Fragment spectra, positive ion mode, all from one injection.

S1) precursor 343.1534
TOP [above 70% of base peak] at m/z 163.0751 [C10H11O2+].
HIGH [30-70%] at m/z 105.0337 [C7H5O+].
MID [10-30%] at m/z 164.0785.
LOW [below 10%] at m/z 95.0495 95.0859 106.0370.
Assignment: The ion is C20H23O5+. Likely class: Benzene and substituted derivatives. Retention time: 5.4 min.

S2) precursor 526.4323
TOP [above 70% of base peak] at m/z 89.0601 133.0859.
MID [10-30%] at m/z 85.1017 [C6H13+] 177.1119 327.2007 [C14H31O8+] 509.4043 [C27H57O8+].
LOW [below 10%] at m/z 87.0445 [C4H7O2+] 90.0634 97.1015 99.1172 [C7H15+] 103.0393 [C4H7O3+] 111.1170 [C8H15+] 113.1326 [C8H17+] 117.0911 [C6H13O2+] 134.0892 221.1379 239.1487 271.2630 283.1749 315.2886 328.2043 510.4080.
Assignment: Ion C27H60NO8+, likely [M+NH4]+ of C27H56O8; structure open. Likely class: Organooxygen compounds. Retention time: 5.5 min.
Structure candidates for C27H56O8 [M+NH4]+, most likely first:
- CCCCCCCCCCCCCOCCOCCOCCOCCOCCOCCOCCO (0.19)
- CCCCCCCCCCCC(C)OCCOCCOCCOCCOCCOCCOCCO (in silico) (0.10)
- something else (0.71)

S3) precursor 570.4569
TOP [above 70% of base peak] at m/z 89.0602 [C4H9O2+] 133.0859 [C6H13O3+].
MID [10-30%] at m/z 85.1017 [C6H13+] 177.1119 [C8H17O4+] 371.2269 [C16H35O9+] 553.4302 [C29H61O9+].
LOW [below 10%] at m/z 87.0445 [C4H7O2+] 90.0634 97.1015 [C7H13+] 99.1171 [C7H15+] 111.1171 [C8H15+] 113.1327 [C8H17+] 117.0911 [C6H13O2+] 127.1480 [C9H19+] 134.0892 183.2106 [C13H27+] 221.1381 [C10H21O5+] 271.2628 [C17H35O2+] 283.1745 [C12H27O7+] 315.2890 554.4330 570.4591 [C29H64NO9+ precursor].
Assignment: Level 3: related to the [M+NH4]+ ion of Polidocanol, CCCCCCCCCCCCOCCOCCOCCOCCOCCOCCOCCOCCOCCO, with -CH2O (-30.0106 Da). Likely C29H60O9, observed as [M+NH4]+. The link is tentative. Retention time: 5.5 min.

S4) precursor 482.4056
TOP [above 70% of base peak] at m/z 89.0601.
HIGH [30-70%] at m/z 133.0858.
MID [10-30%] at m/z 85.1016 [C6H13+] 177.1118 283.1746 [C12H27O7+] 465.3782 [C25H53O7+].
LOW [below 10%] at m/z 83.0860 87.0445 90.0634 97.1015 99.1171 103.0392 111.1170 113.1326 117.0911 134.0892 183.2104 195.1225 239.1486 271.2625 284.1781 466.3815.
Assignment: Ion C25H56NO7+, likely [M+NH4]+ of C25H52O7; structure open. Likely class: Organooxygen compounds. Retention time: 5.5 min.
Structure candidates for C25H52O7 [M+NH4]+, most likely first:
- CCCCCCCCCCCCCOCCOCCOCCOCCOCCOCCO (0.30)
- CC(C)CCCCCCCCCCOCCOCCOCCOCCOCCOCCO (0.09)
- something else (0.61)

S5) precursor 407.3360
TOP [above 70% of base peak] at m/z 89.0601.
HIGH [30-70%] at m/z 133.0858.
MID [10-30%] at m/z 85.1017 [C6H13+].
LOW [below 10%] at m/z 87.0444 90.0634 97.1014 [C7H13+] 99.1171 [C7H15+] 111.1171 [C8H15+] 134.0892 151.0963 [C6H15O4+] 177.1120 195.1223 [C8H19O5+] 239.1485 [C10H23O6+] 363.3101 407.3343 [C22H47O6+ precursor].
Assignment: C22H46O6, [M+H]+: Laureth-5 or an isomer (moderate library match). CCCCCCCCCCCCOCCOCCOCCOCCOCCO The spectrum does not place double bonds or branches. Compound class: Organic oxygen compounds / Organooxygen compounds. Retention time: 5.5 min.

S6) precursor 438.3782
TOP [above 70% of base peak] at m/z 89.0601.
HIGH [30-70%] at m/z 133.0858 239.1484 [C10H23O6+] 421.3516 [C23H49O6+].
MID [10-30%] at m/z 85.1016 [C6H13+] 177.1118 422.3550.
LOW [below 10%] at m/z 83.0860 87.0445 90.0634 97.1015 99.1171 [C7H15+] 111.1170 113.1326 127.1480 134.0891 151.0963 [C6H15O4+] 183.2104 195.1224 [C8H19O5+] 240.1517 271.2621.
Assignment: Ion C23H52NO6+, likely [M+NH4]+ of C23H48O6; structure open. Likely class: Organooxygen compounds. Retention time: 5.6 min.
Structure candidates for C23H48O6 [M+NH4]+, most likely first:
- 2-[2-[2-[2-(2-tridecoxyethoxy)ethoxy]ethoxy]ethoxy]ethanol, CCCCCCCCCCCCCOCCOCCOCCOCCOCCO (0.30)
- something else (0.70)

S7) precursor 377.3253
TOP [above 70% of base peak] at m/z 89.0601.
HIGH [30-70%] at m/z 133.0858 195.1225 [C8H19O5+].
MID [10-30%] at m/z 85.1016 [C6H13+].
LOW [below 10%] at m/z 83.0860 87.0445 90.0635 95.0859 97.1016 107.0705 [C4H11O3+] 116.0707 134.0891 151.0964 [C6H15O4+] 177.1119 196.1259 232.0752 250.0858 255.2313 337.1824 377.3264 [C21H45O5+ precursor].
Assignment: Ion C21H45O5+, likely [M+H]+ of C21H44O5; structure open. Likely class: Organooxygen compounds. Retention time: 5.7 min.
Structure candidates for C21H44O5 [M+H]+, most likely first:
- 2-[2-[2-(2-tridecoxyethoxy)ethoxy]ethoxy]ethanol, CCCCCCCCCCCCCOCCOCCOCCOCCO (0.43)
- 2-[2-[2-[2-(11-methyldodecoxy)ethoxy]ethoxy]ethoxy]ethanol, CC(C)CCCCCCCCCCOCCOCCOCCOCCO (0.05)
- something else (0.52)

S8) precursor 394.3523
TOP [above 70% of base peak] at m/z 89.0601.
HIGH [30-70%] at m/z 133.0858 195.1224 [C8H19O5+] 377.3255 [C21H45O5+].
MID [10-30%] at m/z 85.1016 [C6H13+] 177.1120.
LOW [below 10%] at m/z 81.0704 83.0860 86.0969 90.0634 95.0860 [C7H11+] 97.1015 107.0705 [C4H11O3+] 109.1015 132.1018 134.0894 145.1012 151.0963 [C6H15O4+] 196.1257 271.2621 331.1938 378.3320.
Assignment: Ion C21H48NO5+, likely [M+NH4]+ of C21H44O5; structure open. Likely class: Organooxygen compounds. Retention time: 5.7 min.
Structure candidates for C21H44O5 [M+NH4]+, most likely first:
- 2-[2-[2-(2-tridecoxyethoxy)ethoxy]ethoxy]ethanol, CCCCCCCCCCCCCOCCOCCOCCOCCO (0.30)
- 2-[2-[2-[2-(11-methyldodecoxy)ethoxy]ethoxy]ethoxy]ethanol, CC(C)CCCCCCCCCCOCCOCCOCCOCCO (0.05)
- something else (0.65)

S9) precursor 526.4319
TOP [above 70% of base peak] at m/z 89.0601.
HIGH [30-70%] at m/z 133.0858.
MID [10-30%] at m/z 85.1016 [C6H13+] 87.0445 [C4H7O2+] 177.1118 327.2005 [C14H31O8+] 509.4042 [C27H57O8+].
LOW [below 10%] at m/z 81.0704 83.0860 90.0633 95.0859 97.1015 [C7H13+] 109.1013 111.1170 117.0910 [C6H13O2+] 134.0891 183.2107 221.1368 271.2628 [C17H35O2+] 315.2880 447.3455 510.4074.
Assignment: Ion C27H60NO8+, likely [M+NH4]+ of C27H56O8; structure open. Likely class: Organooxygen compounds. Retention time: 5.7 min.
Structure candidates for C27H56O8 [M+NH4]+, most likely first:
- CCCCCCCCCCCCCOCCOCCOCCOCCOCCOCCOCCO (0.19)
- CCCCCCCCCCCC(C)OCCOCCOCCOCCOCCOCCOCCO (in silico) (0.10)
- something else (0.71)

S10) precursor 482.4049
TOP [above 70% of base peak] at m/z 89.0602.
HIGH [30-70%] at m/z 133.0859.
MID [10-30%] at m/z 85.1017 [C6H13+] 177.1120 283.1746 [C12H27O7+] 465.3781 [C25H53O7+].
LOW [below 10%] at m/z 83.0860 87.0445 [C4H7O2+] 90.0634 97.1015 99.1170 107.0705 111.1171 117.0910 134.0891 195.1226 239.1481 271.2628 284.1779 315.2891 447.3470 466.3815.
Assignment: Ion C25H56NO7+, likely [M+NH4]+ of C25H52O7; structure open. Likely class: Organooxygen compounds. Retention time: 5.7 min.
Structure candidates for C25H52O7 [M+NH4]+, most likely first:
- CCCCCCCCCCCCCOCCOCCOCCOCCOCCOCCO (0.30)
- CC(C)CCCCCCCCCCOCCOCCOCCOCCOCCOCCO (0.09)
- something else (0.61)

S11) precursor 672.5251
TOP [above 70% of base peak] at m/z 89.0601 [C4H9O2+].
HIGH [30-70%] at m/z 133.0858 [C6H13O3+].
MID [10-30%] at m/z 85.1016 [C6H13+] 87.0445 [C4H7O2+] 117.0911 [C6H13O2+] 177.1119 [C8H17O4+] 283.2625 [C18H35O2+] 284.2660.
LOW [below 10%] at m/z 83.0860 [C6H11+] 90.0634 97.1015 [C7H13+] 111.1171 131.0702 [C6H11O3+] 134.0891 221.1372 285.2760 329.3036 447.3462 575.4125 576.4171 655.4980 672.5188 [C34H74NO11+ precursor].
Assignment: Ion C34H74NO11+, likely [M+NH4]+ of C34H70O11; structure open. Retention time: 5.8 min.
Structure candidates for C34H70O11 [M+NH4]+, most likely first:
- CCCCCCCCCCCCCCOCCOCCOCCOCCOCCOCCOCCOCCOCCOCCO (0.50)
- something else (0.50)

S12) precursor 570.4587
TOP [above 70% of base peak] at m/z 89.0601 [C4H9O2+].
HIGH [30-70%] at m/z 101.0600 [C5H9O2+] 133.0858 [C6H13O3+].
MID [10-30%] at m/z 85.1016 [C6H13+] 177.1119 [C8H17O4+] 553.4299 [C29H61O9+].
LOW [below 10%] at m/z 81.0704 83.0860 [C6H11+] 87.0445 [C4H7O2+] 90.0634 95.0859 97.1015 [C7H13+] 111.1170 [C8H15+] 117.0910 [C6H13O2+] 134.0891 221.1375 [C10H21O5+] 271.2627 [C17H35O2+] 313.2733 315.2885 371.2269 [C16H35O9+] 447.3469 554.4335.
Assignment: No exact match. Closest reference: Polidocanol, CCCCCCCCCCCCOCCOCCOCCOCCOCCOCCOCCOCCOCCO ([M+NH4]+ 600.4681), shifted by -30.0106 (-CH2O). That gives C29H60O9 ([M+NH4]+). The link is tentative. Retention time: 5.8 min.

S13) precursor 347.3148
TOP [above 70% of base peak] at m/z 89.0602.
HIGH [30-70%] at m/z 151.0963 [C6H15O4+].
MID [10-30%] at m/z 85.1016 [C6H13+] 133.0859.
LOW [below 10%] at m/z 83.0861 87.0445 90.0634 97.1015 107.0705 [C4H11O3+] 152.1018.
Assignment: The ion is C20H43O4+. Retention time: 5.9 min.

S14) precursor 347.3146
TOP [above 70% of base peak] at m/z 89.0602.
HIGH [30-70%] at m/z 151.0963 [C6H15O4+].
MID [10-30%] at m/z 85.1017 [C6H13+] 133.0860.
LOW [below 10%] at m/z 83.0869 87.0453 90.0644 95.0865 97.1024 107.0706 [C4H11O3+] 111.1174.
Assignment: The ion is C20H43O4+. Likely class: Organooxygen compounds. Retention time: 6.1 min.

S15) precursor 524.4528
TOP [above 70% of base peak] at m/z 89.0602.
HIGH [30-70%] at m/z 133.0859 445.2605.
MID [10-30%] at m/z 85.1016 [C6H13+] 177.1120 283.1749 [C12H27O7+] 446.2627 479.3930 [C26H55O7+] 480.3972 524.4606.
LOW [below 10%] at m/z 83.0868 85.0773 87.0445 [C4H7O2+] 90.0644 97.1028 111.1182 117.0910 [C6H13O2+] 285.2831 327.2063 401.2429 447.3545 509.4137.
Assignment: Ion C28H62NO7+, likely [M+NH4]+ of C28H58O7; structure open. Likely class: Organooxygen compounds. Retention time: 6.1 min.
Structure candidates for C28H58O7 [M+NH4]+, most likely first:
- CCCCCCCCCCCCCCCCOCCOCCOCCOCCOCCOCCO (0.44)
- something else (0.56)

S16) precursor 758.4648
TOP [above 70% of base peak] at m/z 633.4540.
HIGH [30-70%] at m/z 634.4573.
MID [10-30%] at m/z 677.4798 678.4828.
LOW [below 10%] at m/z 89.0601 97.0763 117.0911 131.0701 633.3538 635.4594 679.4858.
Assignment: Unknown. Retention time: 6.1 min.

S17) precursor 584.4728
TOP [above 70% of base peak] at m/z 89.0601 [C4H9O2+].
HIGH [30-70%] at m/z 133.0858 [C6H13O3+].
MID [10-30%] at m/z 85.1016 [C6H13+] 117.0912 [C6H13O2+] 177.1119 [C8H17O4+].
LOW [below 10%] at m/z 83.0862 87.0444 [C4H7O2+] 90.0634 97.1026 111.1170 115.1119 131.0703 134.0909 173.1558 175.1328 221.1381 285.2787 [C18H37O2+] 371.2273 [C16H35O9+] 447.3462 458.3528 567.4460 [C30H63O9+] 568.4510.
Assignment: The ion is C30H66NO9+. Likely class: Organooxygen compounds. Retention time: 6.1 min.

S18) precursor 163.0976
TOP [above 70% of base peak] at m/z 122.0714 [C6H8N3+] 163.0976 [C8H11N4+ precursor].
HIGH [30-70%] at m/z 81.0452 [C4H5N2+] 82.0530 123.0792 136.0868 [C7H10N3+].
MID [10-30%] at m/z 83.0608 [C4H7N2+] 95.0608 [C5H7N2+] 97.0764 [C5H9N2+] 105.0338 113.9638 124.0869 [C6H10N3+] 131.9742 140.0817.
LOW [below 10%] at m/z 98.0715 [C4H8N3+] 107.0607 [C6H7N2+] 120.0557 [C6H6N3+] 121.0636 121.0762 [C7H9N2+] 123.0666 146.0713 [C8H8N3+] 148.0863.
Assignment: The ion is C8H11N4+. Retention time: 6.2 min.

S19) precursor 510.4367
TOP [above 70% of base peak] at m/z 89.0601.
HIGH [30-70%] at m/z 133.0858 283.1743 [C12H27O7+].
MID [10-30%] at m/z 85.1016 [C6H13+] 177.1120.
LOW [below 10%] at m/z 87.0454 90.0643 117.0925 134.0908 283.1458 284.1832 383.3212 384.3208 428.3501 429.3524 493.4082 [C27H57O7+] 494.4209.
Assignment: Ion C27H60NO7+, likely [M+NH4]+ of C27H56O7; structure open. Retention time: 6.3 min.
Structure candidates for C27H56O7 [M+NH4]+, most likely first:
- CCCCCCCCCCCCCCCOCCOCCOCCOCCOCCOCCO (0.50)
- something else (0.50)

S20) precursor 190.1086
TOP [above 70% of base peak] at m/z 149.0819 [C7H9N4+].
MID [10-30%] at m/z 80.0499 [C5H6N+] 107.0606 [C6H7N2+] 108.0559 [C5H6N3+] 110.0715 [C5H8N3+] 122.0714 [C6H8N3+] 124.0870 [C6H10N3+] 148.0865 [C8H10N3+] 173.0819 [C9H9N4+] 190.1084 [C9H12N5+ precursor].
LOW [below 10%] at m/z 81.0453 95.0607 109.0762 [C6H9N2+] 111.0793 134.0711 [C7H8N3+] 149.0231 150.0885 150.1023 [C8H12N3+] 151.0973 [C7H11N4+] 163.0975 [C8H11N4+] 167.0062 175.0978.
Assignment: The ion is C9H12N5+. Retention time: 6.3 min.

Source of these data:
Mass spectrometer: Orbitrap (Q-Exactive)
Study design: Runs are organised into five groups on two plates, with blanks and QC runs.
Run type: blank
MassIVE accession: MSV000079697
